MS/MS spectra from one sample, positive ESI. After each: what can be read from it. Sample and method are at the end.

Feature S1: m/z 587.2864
211.1229 7 C14H15N2+
299.1386 25 C17H19N2O3+
301.1545 11 C17H21N2O3+
333.1838 32 C21H23N3O+•
334.1870 8
343.1655 9 C19H23N2O4+
346.1915 42 C22H24N3O+
347.1955 10
348.2069 63 C22H26N3O+
349.2102 17
392.1959 27 C23H26N3O3+ (C10H13NO3 lost)
393.2004 7
405.2040 9 C21H29N2O6+ (C12H10N2 lost)
406.2120 36 C24H28N3O3+ (C9H11NO3 lost)
407.2151 10
421.2358 30 C25H31N3O3+•
422.2392 6
447.2156 11
464.2178 100 C26H30N3O5+ (C7H9NO lost)
465.2242 87
466.2284 26
587.2876 13 precursor
Call: C33H39N4O6+; most likely C33H38N4O6 as [M+H]+. No structure assigned. Likely class: Tetrapyrroles and derivatives. Estimated probability 0.98. It comes off at 3.8 min.
Structure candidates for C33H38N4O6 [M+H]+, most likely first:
C=CC1=C(C)C(Cc2[nH]c(C=c3[nH]c(=CC4=NC(=O)C(C)C4=CC)c(C)c3CCC(=O)O)c(CCC(=O)O)c2C)NC1=O: 0.22
not listed: 0.78

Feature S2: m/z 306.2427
69.0702 5 C5H9+
79.0545 3 C6H7+
80.0497 21 C5H6N+
97.0649 3 C6H9O+
101.0599 2 C5H9O2+
109.0651 3 C7H9O+ (C12H23NO lost)
118.9932 2
170.9974 2
195.1965 2
228.8004 2
266.1728 12
306.2429 100 precursor
Call: Composition C19H32NO2+; not identified further. Estimated probability 1.00. It comes off at 3.8 min.

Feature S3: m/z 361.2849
60.0812 11 C3H10N+
67.0547 4 C5H7+
72.0810 15 C4H10N+
81.0700 8 C6H9+
85.0285 100 C4H5O2+
86.0318 7
90.9766 20
103.0392 4
145.0497 7
158.9641 7
163.1484 4 C12H19+ (C10H18N2O2 lost)
344.2586 7 C22H34NO2+ (NH3 lost)
361.2812 23 precursor
Call: Composition C22H37N2O2+; not identified further. Estimated probability 0.92. It comes off at 4.0 min.

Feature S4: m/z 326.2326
60.0812 10 C3H10N+
85.0285 100 C4H5O2+
86.0965 28 C5H12N+
93.0699 6 C7H9+
107.0856 6 C8H11+
132.1022 21 C6H14NO2+ (C12H18O2 lost)
135.1170 7 C10H15+ (C8H17NO4 lost)
149.1326 7 C11H17+ (C7H15NO4 lost)
177.1275 4 C12H17O+ (C6H15NO3 lost)
269.1747 10 C15H25O4+ (C3H7N lost)
Call: Composition C18H32NO4+; not identified further. Estimated probability 1.00. It comes off at 4.0 min.

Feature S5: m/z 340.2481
53.0369 5
60.0812 19 C3H10N+
67.0545 8 C5H7+
70.0545 6
81.0701 17 C6H9+
85.0285 100 C4H5O2+
87.0442 10 C4H7O2+
89.0598 31
95.0855 14 C7H11+
113.9033 9
133.0864 16
172.9495 6
210.0406 7
216.7970 7
218.9664 6
221.1539 11 C14H21O2+ (C5H13NO2 lost)
323.9159 8
340.2486 57 precursor
Call: Composition C19H34NO4+; not identified further. Estimated probability 1.00. It comes off at 4.0 min.

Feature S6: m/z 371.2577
95.0855 11 C7H11+
107.0856 9 C8H11+
109.1013 7 C8H13+
119.0858 7 C9H11+
133.1014 8 C10H13+
145.1014 11 C11H13+
147.1171 9 C11H15+
157.1012 9 C12H13+
159.1169 10 C12H15+
197.1329 16 C15H17+ (C9H18O3 lost)
209.1327 9 C16H17+ (C8H18O3 lost)
211.1484 11 C16H19+ (C8H16O3 lost)
225.1639 9 C17H21+ (C7H14O3 lost)
227.1430 14 C16H19O+ (C8H16O2 lost)
243.1380 17 C16H19O2+ (C8H16O lost)
307.2416 10 C23H31+ (CH2O2 + H2O lost)
317.2263 14 C24H29+ (3 H2O lost)
335.2368 56 C24H31O+ (2 H2O lost)
336.2399 13
353.2474 100 C24H33O2+ (H2O lost)
354.2509 27
371.2581 68 precursor
Call: Composition C24H35O3+; not identified further. Estimated probability 1.00. It comes off at 4.0 min.

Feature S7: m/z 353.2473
95.0855 10 C7H11+
143.0857 12 C11H11+
145.1013 10 C11H13+
157.1012 8 C12H13+ (C12H20O2 lost)
197.1329 9 C15H17+ (C9H16O2 lost)
199.1485 8 C15H19+ (C9H14O2 lost)
209.1327 9 C16H17+ (C8H16O2 lost)
225.1636 15 C17H21+ (C7H12O2 lost)
227.1429 9 C16H19O+ (C8H14O lost)
235.1481 33 C18H19+ (C6H14O2 lost)
243.1379 26 C16H19O2+ (C8H14 lost)
245.1536 14 C16H21O2+ (C8H12 lost)
253.1586 28 C18H21O+ (C6H12O lost)
254.1619 7
271.1691 41 C18H23O2+ (C6H10 lost)
285.1848 11 C19H25O2+ (C5H8 lost)
297.1847 13 C20H25O2+ (C4H8 lost)
307.2418 19 C23H31+ (CH2O2 lost)
317.2261 19 C24H29+ (2 H2O lost)
335.2369 35 C24H31O+ (H2O lost)
336.2400 10
353.2474 100 precursor
Call: Composition C24H33O2+; not identified further. Estimated probability 1.00. Possibly an in-source product of S6. It comes off at 4.0 min.

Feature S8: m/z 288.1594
69.0702 6 C5H9+
84.0808 4 C5H10N+
90.9766 21
112.0758 4 C6H10NO+ (C11H12O2 lost)
137.0602 19 C8H9O2+ (C9H13NO lost)
203.0707 100 C12H11O3+ (C5H11N lost)
204.0740 10
220.9347 9
288.1595 64 precursor
Call: Composition C17H22NO3+; not identified further. Likely class: Phenols. Estimated probability 1.00. It comes off at 4.1 min.

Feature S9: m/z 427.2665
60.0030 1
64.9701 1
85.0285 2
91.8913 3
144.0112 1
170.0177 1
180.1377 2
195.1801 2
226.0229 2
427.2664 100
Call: Not annotated. It comes off at 4.2 min.

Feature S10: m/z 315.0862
64.9777 1
72.0813 1
79.9466 1
80.9885 2
85.0285 3 C4H5O2+
90.9766 6
98.0601 2
108.0342 1
119.8498 1
145.1012 4
149.0595 2 C9H9O2+ (C8H6O4 lost)
149.8353 1
182.1762 1
199.0633 1
209.0179 1
254.0575 5 C15H10O4+•
278.2198 2
282.0522 15 C16H10O5+•
283.0554 2
299.0548 4 C16H11O6+ (CH4 lost)
300.0628 7 C16H12O6+•
315.0863 100 precursor
Call: Composition C17H15O6+; not identified further. Estimated probability 0.99. It comes off at 4.2 min.

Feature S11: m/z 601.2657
166.0863 13 C9H12NO2+
285.1233 13 C16H17N2O3+
287.1396 8 C16H19N2O3+
299.1389 100 C17H19N2O3+
300.1432 13
303.1338 9 C16H19N2O4+
Call: Composition C33H37N4O7+; not identified further. Estimated probability 0.95. It comes off at 4.2 min.

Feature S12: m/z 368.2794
60.0812 13 C3H10N+
68.0920 4
69.0701 5 C5H9+
81.0700 7 C6H9+
85.0285 100 C4H5O2+
86.0319 5
93.0699 7 C7H9+
95.0856 9 C7H11+
96.9572 5
109.1014 6 C8H13+
119.0854 6 C9H11+
148.9085 5
151.1030 5
189.1640 8 C14H21+ (C7H17NO4 lost)
277.7201 5
299.8035 5
327.2038 7
337.2228 5
368.2805 58 precursor
Call: Composition C21H38NO4+; not identified further. Likely class: Fatty Acyls. Estimated probability 1.00. It comes off at 4.5 min.

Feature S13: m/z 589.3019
122.0602 16 C7H8NO+
180.1021 100 C10H14NO2+
181.1055 9
301.1548 62 C17H21N2O3+
302.1579 12
303.1707 7 C17H23N2O3+
343.1648 11 C19H23N2O4+
344.1724 7
466.2333 8 C26H32N3O5+ (C7H9NO lost)
Call: C33H41N4O6+; most likely C33H40N4O6 as [M+H]+. No structure assigned. Estimated probability 0.98. It comes off at 4.5 min.
Structure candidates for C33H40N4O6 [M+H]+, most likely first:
C=CC1=C(C)C(Cc2[nH]c(Cc3[nH]c(CC4NC(=O)C(C)=C4C=C)c(C)c3CCC(=O)O)c(CCC(=O)O)c2C)NC1=O: 0.40
C=CC1=C(C)C(Cc2[nH]c(Cc3[nH]c(CC4NC(=O)C(C=C)=C4C)c(C)c3CCC(=O)O)c(CCC(=O)O)c2C)NC1=O (in silico): 0.03
not listed: 0.57

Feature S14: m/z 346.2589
55.0546 6 C4H7+
64.9778 9
67.0546 6 C5H7+
81.0701 14 C6H9+
85.0284 10 C4H5O2+
90.9767 29
93.0699 7 C7H9+
95.0856 11 C7H11+
97.0648 6 C6H9O+
107.0857 6 C8H11+
109.1014 13 C8H13+
121.1015 7 C9H13+
131.0861 7 C10H11+
153.0909 8 C9H13O2+ (C9H23NO3 lost)
167.1066 11 C10H15O2+ (C8H21NO3 lost)
265.2162 11 C17H29O2+ (CH7NO3 lost)
275.2003 31 C18H27O2+ (H9NO3 lost)
276.2036 6
293.2111 100 C18H29O3+ (2 H2O + NH3 lost)
294.2145 15
311.2213 35 C18H31O4+ (H2O + NH3 lost)
312.2260 6
Call: C18H36NO5+; most likely C18H32O5 as [M+NH4]+. No structure assigned. Estimated probability 0.95. It comes off at 4.5 min.

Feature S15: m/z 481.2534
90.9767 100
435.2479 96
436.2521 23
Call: Unknown. It comes off at 4.6 min.

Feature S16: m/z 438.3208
60.0812 33 C3H10N+
67.0546 22 C5H7+
69.0702 14 C5H9+
71.0494 21 C4H7O+
81.0700 35 C6H9+
85.0286 28 C4H5O2+
90.9766 14
91.0542 20 C7H7+
93.0699 17 C7H9+
95.0855 43 C7H11+
105.0699 11 C8H9+
109.1014 37 C8H13+
119.0856 18 C9H11+
121.1013 14 C9H13+
123.1171 9 C9H15+
133.1015 20 C10H13+
135.1170 18 C10H15+
144.1019 11 C7H14NO2+
147.1171 14 C11H15+
161.1326 13 C12H17+
217.1951 19 C16H25+
438.3212 100 precursor
Call: Lipid: CAR 18:3;O (C25H43NO5, [M+H]+). It comes off at 4.7 min.

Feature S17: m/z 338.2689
59.9835 23
62.0604 100 C2H8NO+
68.9800 21
81.0701 30 C6H9+
Call: Composition C20H36NO3+; not identified further. Estimated probability 0.98. It comes off at 4.8 min.

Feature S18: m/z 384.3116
60.0813 5 C3H10N+
69.0703 4 C5H9+
81.0700 5 C6H9+
85.0285 100 C4H5O2+
87.0441 5 C4H7O2+
90.9766 8
95.0855 7 C7H11+
103.0754 9 C5H11O2+
109.1013 6 C8H13+
223.2054 9 C15H27O+ (C7H15NO3 lost)
241.2157 5 C15H29O2+ (C7H13NO2 lost)
325.2371 13 C19H33O4+ (C3H9N lost)
365.3193 5
384.3102 23 precursor
Call: Lipid: CAR 15:1 (C22H41NO4, [M+H]+). The chain is known only by its carbons and double bonds. It comes off at 5.0 min.

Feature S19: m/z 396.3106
60.0812 8 C3H10N+
69.0702 10 C5H9+
80.9480 4
81.0701 8 C6H9+
85.0285 100 C4H5O2+
90.9766 6
91.8915 9
95.0857 4 C7H11+
109.1013 6 C8H13+
121.1015 5 C9H13+
255.1743 11
272.7792 4
273.1847 9
301.1791 5
333.2061 4
334.2104 5
337.2383 5 C20H33O4+ (C3H9N lost)
338.1066 4
362.2668 11
396.3105 28 precursor
Call: [M+H]+ of CAR 16:2, C23H41NO4 (rule-based lipid annotation). It comes off at 5.0 min.

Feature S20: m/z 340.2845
62.0604 86 C2H8NO+
67.0546 5 C5H7+
71.0859 10 C5H11+
81.0701 7 C6H9+
90.9766 34
91.8921 6
95.0854 6 C7H11+
99.0807 10 C6H11O+
147.1171 10 C11H15+ (C9H23NO3 lost)
193.8874 4
202.2213 4
204.9577 4
322.2740 100 C20H36NO2+ (H2O lost)
323.2588 5 C20H35O3+ (NH3 lost)
323.2780 19
340.2848 23 precursor
Call: C20H38NO3+; most likely C20H37NO3 as [M+H]+. No structure assigned. Estimated probability 0.96. It comes off at 5.1 min.

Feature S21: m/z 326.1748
70.0655 11 C4H8N+
72.0811 9 C4H10N+
80.9480 4
98.0601 100 C5H8NO+
99.0634 5
103.0545 5 C8H7+
124.0760 4 C7H10NO+
131.0494 48 C9H7O+ (C11H17NO2 lost)
132.0532 4
135.0445 5 C8H7O2+ (C12H17NO lost)
150.0916 11 C9H12NO+ (C11H12O2 lost)
161.0597 36 C10H9O2+ (C10H15NO lost)
165.1149 76 C10H15NO+•
166.1183 7
227.1072 9 C15H15O2+ (C5H9NO lost)
303.9217 4
326.1747 69 precursor
Call: Composition C20H24NO3+; not identified further. Estimated probability 1.00. It comes off at 5.1 min.

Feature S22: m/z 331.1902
69.0701 6
81.0700 8
83.0856 5
95.0855 5
149.0597 6
191.1069 14 C12H15O2+ (C8H12O2 lost)
197.0965 9 C14H13O+ (C6H14O3 lost)
205.1225 7 C13H17O2+ (C7H10O2 lost)
215.1066 22 C14H15O2+ (C6H12O2 lost)
225.1274 12 C16H17O+ (C4H10O3 lost)
229.1221 6 C15H17O2+ (C5H10O2 lost)
243.1379 16 C16H19O2+ (C4H8O2 lost)
267.1742 40 C19H23O+ (CH2O2 + H2O lost)
268.1776 9
277.2162 7
285.1848 100 C19H25O2+ (CH2O2 lost)
286.1881 23
289.1431 5 C17H21O4+ (C3H6 lost)
295.2266 18
296.2299 6
303.1957 7 C19H27O3+ (CO lost)
331.1903 28 precursor
Call: Level 3: C20H26O4 | [M+H]+ | carnosol or isomer | CC(C)c1cc2c(c(O)c1O)C13CCCC(C)(C)C1CC2OC3=O. It comes off at 5.1 min.

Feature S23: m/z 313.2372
55.0547 11
67.0546 19 C5H7+
69.0702 25 C5H9+
71.0858 15 C5H11+
81.0700 24 C6H9+
83.0856 27 C6H11+
90.9767 13
93.0698 11 C7H9+
95.0855 27 C7H11+
97.1012 27 C7H13+
99.0804 10 C6H11O+
107.0855 14 C8H11+
109.1012 22 C8H13+
121.1013 14 C9H13+ (C9H20O4 lost)
135.1170 9 C10H15+ (C8H18O4 lost)
147.1171 11 C11H15+ (C7H18O4 lost)
151.1118 13 C10H15O+ (C8H18O3 lost)
248.9002 15
277.2162 47 C18H29O2+ (2 H2O lost)
278.2200 10
295.2266 100 C18H31O3+ (H2O lost)
296.2298 20
Call: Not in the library, but it fragments like FA 18:2 offset by +31.9898 = +O2. That gives C18H32O4 ([M+H]+). Treat the relationship as a lead only. It comes off at 5.1 min.

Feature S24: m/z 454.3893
81.0699 10 C6H9+
95.0855 12 C7H11+
107.0855 5 C8H11+
109.1012 6 C8H13+
119.0856 5 C9H11+
133.1013 6 C10H13+
135.1170 6 C10H15+
145.1014 9 C11H13+
159.1167 12 C12H15+
199.1486 5 C15H19+
201.1644 5 C15H21+
213.1636 6 C16H21+
241.1949 5 C18H25+
253.1949 10
255.2105 9
313.2736 8 C19H37O3+ (C8H15NO lost)
383.3304 100 C27H43O+ (H9NO3 lost)
384.3339 30
401.3411 38 C27H45O2+ (2 H2O + NH3 lost)
402.3445 16
Call: [M+NH4]+ of C27H48O4: 5beta-cholestane-3alpha,7alpha,12alpha,26-tetrol, CC(CO)CCCC(C)C1CCC2C3C(O)CC4CC(O)CCC4(C)C3CC(O)C12C, or an isomer much like it. Estimated probability 0.92. It comes off at 5.2 min.
Structure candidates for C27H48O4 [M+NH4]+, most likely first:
5beta-cholestane-3alpha,7alpha,12alpha,26-tetrol, CC(CO)CCCC(C)C1CCC2C3C(O)CC4CC(O)CCC4(C)C3CC(O)C12C: 0.42
5beta-Cholestane-3alpha,7alpha,12alpha,23-tetrol, CC(C)CC(O)CC(C)C1CCC2C3C(O)CC4CC(O)CCC4(C)C3CC(O)C12C: 0.05
Cholestane-3,7,12,25-tetrol, CC(CCCC(C)(C)O)C1CCC2C3C(O)CC4CC(O)CCC4(C)C3CC(O)C12C: 0.04
5alpha-Cholestane-3alpha,7alpha,16alpha,26-tetrol, CC(CO)CCCC(C)C1C(O)CC2C3C(O)CC4CC(O)CCC4(C)C3CCC21C: 0.04
5beta-cholestane-3alpha,7alpha,12alpha,24-tetrol, CC(C)C(O)CCC(C)C1CCC2C3C(O)CC4CC(O)CCC4(C)C3CC(O)C12C: 0.03
not listed: 0.42

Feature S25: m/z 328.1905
57.0704 10 C4H9+
71.0858 6 C5H11+
81.0701 7 C6H9+
90.9766 38
93.0420 6
93.0699 6 C7H9+
95.0854 8 C7H11+
98.9842 12
107.0855 12 C8H11+
131.0494 100 C9H7O+ (C11H19NO2 lost)
132.0526 9
135.1171 7 C10H15+ (C10H11NO3 lost)
161.0598 57 C10H9O2+ (C10H17NO lost)
162.0636 8
167.1308 15
208.8837 12
220.9345 11
229.1229 8 C15H17O2+ (C5H9NO lost)
236.8775 8
264.8729 21
328.1912 33 precursor
Call: Composition C20H26NO3+; not identified further. Likely class: Benzodioxoles. Estimated probability 0.99. It comes off at 5.2 min.

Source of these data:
Organism or sample type: Homo sapiens
Mass spectrometer: Q Exactive
Study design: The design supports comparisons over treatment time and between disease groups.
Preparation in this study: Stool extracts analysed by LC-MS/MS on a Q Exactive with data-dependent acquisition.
Clinical group: Crohn's disease
Time: week 14
Material: feces
Project: Untargeted Metabolomics Samples UCSD
